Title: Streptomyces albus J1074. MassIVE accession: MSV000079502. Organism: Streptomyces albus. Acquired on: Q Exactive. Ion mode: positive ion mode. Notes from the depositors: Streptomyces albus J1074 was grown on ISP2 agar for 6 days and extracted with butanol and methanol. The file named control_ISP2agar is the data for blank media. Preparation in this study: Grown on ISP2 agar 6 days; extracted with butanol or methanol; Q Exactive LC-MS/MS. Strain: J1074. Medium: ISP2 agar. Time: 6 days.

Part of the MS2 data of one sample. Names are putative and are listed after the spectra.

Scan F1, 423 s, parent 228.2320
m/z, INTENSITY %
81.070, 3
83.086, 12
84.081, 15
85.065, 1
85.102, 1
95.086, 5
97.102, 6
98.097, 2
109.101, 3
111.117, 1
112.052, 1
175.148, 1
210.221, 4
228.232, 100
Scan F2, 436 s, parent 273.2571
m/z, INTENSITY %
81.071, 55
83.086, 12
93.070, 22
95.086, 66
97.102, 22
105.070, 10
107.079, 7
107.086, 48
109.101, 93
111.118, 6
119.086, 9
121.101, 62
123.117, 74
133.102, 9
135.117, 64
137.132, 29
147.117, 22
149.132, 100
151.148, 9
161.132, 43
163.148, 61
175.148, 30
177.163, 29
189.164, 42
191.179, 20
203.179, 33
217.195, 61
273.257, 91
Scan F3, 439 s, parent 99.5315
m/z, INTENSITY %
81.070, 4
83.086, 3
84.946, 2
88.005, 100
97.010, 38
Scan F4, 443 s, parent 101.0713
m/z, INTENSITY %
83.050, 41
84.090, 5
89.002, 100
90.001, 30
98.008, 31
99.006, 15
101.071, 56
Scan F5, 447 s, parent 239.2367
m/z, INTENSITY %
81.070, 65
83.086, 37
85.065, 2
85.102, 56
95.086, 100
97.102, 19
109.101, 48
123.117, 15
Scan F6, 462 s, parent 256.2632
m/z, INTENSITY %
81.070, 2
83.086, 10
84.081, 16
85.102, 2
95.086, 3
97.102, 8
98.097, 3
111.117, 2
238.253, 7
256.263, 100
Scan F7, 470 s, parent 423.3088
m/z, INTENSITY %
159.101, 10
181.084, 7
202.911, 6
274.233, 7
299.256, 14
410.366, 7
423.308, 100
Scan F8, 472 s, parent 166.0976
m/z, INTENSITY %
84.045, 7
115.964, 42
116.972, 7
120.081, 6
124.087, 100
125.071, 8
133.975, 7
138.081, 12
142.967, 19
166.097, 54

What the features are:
F1 (228.2320): Ion C14H30NO+, likely [M+H]+ of C14H29NO; structure open.
Chance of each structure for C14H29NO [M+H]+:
  N-tetradecylidenehydroxylamine, CCCCCCCCCCCCCC=NO: 0.19
  not listed: 0.81
Peak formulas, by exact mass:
  81.070 = C6H9+
  83.086 = C6H11+
  84.081 = C5H10N+
  85.102 = C6H13+
  95.086 = C7H11+
  97.102 = C7H13+
  98.097 = C6H12N+
  109.101 = C8H13+
  111.117 = C8H15+
  210.221 = C14H28N+ (H2O lost)
  228.232 = C14H30NO+ (precursor)
F2 (273.2571): Ion formula C20H33+; adduct and structure open.
Peak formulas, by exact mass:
  81.071 = C6H9+
  83.086 = C6H11+
  93.070 = C7H9+
  95.086 = C7H11+
  97.102 = C7H13+
  105.070 = C8H9+
  107.086 = C8H11+
  109.101 = C8H13+
  111.118 = C8H15+
  119.086 = C9H11+
  121.101 = C9H13+
  123.117 = C9H15+
  133.102 = C10H13+
  135.117 = C10H15+
  137.132 = C10H17+
  147.117 = C11H15+
  149.132 = C11H17+
  151.148 = C11H19+
  161.132 = C12H17+
  163.148 = C12H19+
  175.148 = C13H19+ (C7H14 lost)
  177.163 = C13H21+ (C7H12 lost)
  189.164 = C14H21+ (C6H12 lost)
  191.179 = C14H23+ (C6H10 lost)
  203.179 = C15H23+ (C5H10 lost)
  217.195 = C16H25+ (C4H8 lost)
  273.257 = C20H33+ (precursor)
F3 (99.5315): No confident match or formula.
F4 (101.0713): Unassigned.
F5 (239.2367): Ion formula C16H31O+; adduct and structure open.
Peak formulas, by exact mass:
  81.070 = C6H9+
  83.086 = C6H11+
  85.102 = C6H13+
  95.086 = C7H11+
  97.102 = C7H13+
  109.101 = C8H13+
  123.117 = C9H15+
F6 (256.2632): Ion C16H34NO+, likely [M+H]+ of C16H33NO; structure open.
Peak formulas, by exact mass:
  81.070 = C6H9+
  83.086 = C6H11+
  84.081 = C5H10N+
  85.102 = C6H13+
  95.086 = C7H11+
  97.102 = C7H13+
  98.097 = C6H12N+
  111.117 = C8H15+
  238.253 = C16H32N+ (H2O lost)
  256.263 = C16H34NO+ (precursor)
F7 (423.3088): Not annotated.
F8 (166.0976): Ion C8H12N3O+, likely [M+H]+ of C8H11N3O; structure open.
Peak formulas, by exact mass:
  84.045 = C4H6NO+ (C4H6N2 lost)
  124.087 = C6H10N3+ (C2H2O lost)
  125.071 = C6H9N2O+ (C2H3N lost)
  166.097 = C8H12N3O+ (precursor)
